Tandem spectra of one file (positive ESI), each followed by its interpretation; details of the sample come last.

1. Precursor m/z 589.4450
67.0543 19 C5H7+
81.0698 27 C6H9+
95.0854 26 C7H11+
109.1011 16 C8H13+
123.1167 11 C9H15+
275.2005 5 C18H27O2+
279.2316 8 C18H31O2+
293.2108 100 C18H29O3+
294.2143 10
589.4465 12 precursor
Call: The ion is C36H61O6+. RT 9.0 min.

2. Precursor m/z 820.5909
95.0854 13 C7H11+
107.0854 9 C8H11+
109.1011 10 C8H13+
135.1167 11 C10H15+
184.0732 23 C9H12O4+•
283.2629 9 C18H35O2+
349.2522 12 C25H33O+
367.2624 32 C25H35O2+
385.2731 100 C25H37O3+
386.2763 14
Call: C47H82NO10+; most likely C47H78O10 as [M+NH4]+. No structure assigned. RT 9.1 min.

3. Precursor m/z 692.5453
67.0543 58 C5H7+
81.0699 99 C6H9+
95.0854 95 C7H11+
107.0853 50 C8H11+
109.1011 72 C8H13+
125.0958 64 C8H13O+
145.0970 65
275.2007 53 C18H27O2+
282.2785 62 C18H36NO+
337.2728 100 C21H37O3+
Call: The ion is C39H75NNaO7+. This ion alone may not settle the call. RT 9.7 min.

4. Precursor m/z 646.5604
57.0701 31 C4H9+
71.0855 28 C5H11+
81.0698 36 C6H9+
83.0854 28 C6H11+
95.0855 40 C7H11+
97.1011 23 C7H13+
306.2787 23 C20H36NO+
313.2733 100 C19H37O3+
355.2838 39 C21H39O4+
593.5137 30 C37H69O5+ (loss of 2 H2O + NH3)
Call: The ion is C37H76NO7+. RT 10.1 min.

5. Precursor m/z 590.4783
67.0543 65 C5H7+
81.0698 100 C6H9+
93.0698 41 C7H9+
95.0854 87 C7H11+
107.0854 35 C8H11+
109.1011 61 C8H13+
121.1011 43
135.1167 42 C10H15+
277.2156 53 C18H29O2+
313.2732 48 C19H37O3+
Call: diacylglycerol; DG 33:5; C36H60O5; [M+NH4]+. RT 10.1 min.

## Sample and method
Species: Alternaria
Acquired on: Q Exactive
Study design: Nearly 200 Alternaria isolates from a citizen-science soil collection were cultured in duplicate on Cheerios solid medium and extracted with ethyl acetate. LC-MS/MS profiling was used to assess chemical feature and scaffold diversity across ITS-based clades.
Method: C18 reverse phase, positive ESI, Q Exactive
Material: fungal culture extract
Time: 3 weeks
Extract: ethyl acetate
Data set: Chemical and Genetic Fungal Diversity
